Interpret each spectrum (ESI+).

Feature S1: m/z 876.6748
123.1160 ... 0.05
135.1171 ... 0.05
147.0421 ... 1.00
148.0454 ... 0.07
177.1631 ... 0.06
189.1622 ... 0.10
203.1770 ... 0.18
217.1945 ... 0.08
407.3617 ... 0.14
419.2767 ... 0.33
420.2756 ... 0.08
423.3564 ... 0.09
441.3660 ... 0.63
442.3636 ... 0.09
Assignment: Not annotated. Elutes at 19.5 min.

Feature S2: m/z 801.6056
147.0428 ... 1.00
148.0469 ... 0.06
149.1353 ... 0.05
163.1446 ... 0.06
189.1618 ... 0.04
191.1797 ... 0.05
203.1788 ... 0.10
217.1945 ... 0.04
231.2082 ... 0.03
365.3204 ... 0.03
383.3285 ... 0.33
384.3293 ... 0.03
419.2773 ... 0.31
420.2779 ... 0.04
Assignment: Not annotated. Elutes at 19.6 min.

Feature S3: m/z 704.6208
95.0849 ... 0.18 (C7H11+)
109.1016 ... 0.59 (C8H13+)
133.0992 ... 0.19
135.1153 ... 0.48 (C10H15+)
137.1303 ... 0.19
161.1301 ... 0.21
189.1637 ... 0.35
191.1774 ... 1.00
217.1946 ... 0.62
299.2650 ... 0.22
325.2873 ... 0.30 (C24H37+)
343.2975 ... 0.33 (C24H39O+)
407.3667 ... 0.34
409.3794 ... 0.47
Assignment: Ion C44H82NO5+, likely [M+NH4]+ of C44H78O5; structure open. Estimated probability 0.92. Elutes at 19.7 min.

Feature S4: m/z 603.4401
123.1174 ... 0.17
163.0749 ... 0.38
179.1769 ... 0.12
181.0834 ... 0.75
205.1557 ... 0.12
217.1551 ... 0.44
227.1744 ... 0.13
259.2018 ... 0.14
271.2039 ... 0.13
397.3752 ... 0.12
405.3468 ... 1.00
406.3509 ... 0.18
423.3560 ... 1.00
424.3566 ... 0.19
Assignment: Unassigned. Elutes at 19.7 min.

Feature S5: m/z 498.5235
95.0858 ... 0.04 (C7H11+)
109.0986 ... 0.05
111.1140 ... 0.04
123.1160 ... 0.06 (C9H15+)
125.1329 ... 0.04 (C9H17+)
151.1444 ... 0.05
295.2993 ... 0.04
379.3885 ... 0.11
445.4773 ... 0.07 (C32H61+ loss of 2 H2O + NH3)
463.4836 ... 0.94 (C32H63O+ loss of H2O + NH3)
464.4892 ... 0.16
481.4957 ... 1.00 (C32H65O2+ loss of NH3)
481.5602 ... 0.04
482.4955 ... 0.25 (C31H64NO2+ loss of CH4)
Assignment: Ion formula C32H68NO2+; adduct and structure open. Likely class: Fatty Acyls. Estimated probability 0.97. Elutes at 19.9 min.

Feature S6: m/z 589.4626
121.0996 ... 0.10
123.1183 ... 0.10 (C9H15+)
149.0952 ... 0.08 (C10H13O+)
179.1767 ... 0.09
217.1576 ... 0.30 (C15H21O+)
217.1918 ... 0.08
227.1779 ... 0.11 (C17H23+)
259.2020 ... 0.09
271.2038 ... 0.08 (C19H27O+)
395.3569 ... 0.09
405.3467 ... 0.75 (C30H45+)
406.3474 ... 0.17
423.3588 ... 1.00 (C30H47O+)
424.3544 ... 0.13
Assignment: Ion formula C40H61O3+; adduct and structure open. This ion alone may not settle the call. Estimated probability 0.91. Elutes at 20.0 min.

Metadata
Organism or sample type: Euphorbia platyclada
Acquired on: Maxis II q-TOF
Preparation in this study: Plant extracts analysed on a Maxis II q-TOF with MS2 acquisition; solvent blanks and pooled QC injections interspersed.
Data set: Various plant parts
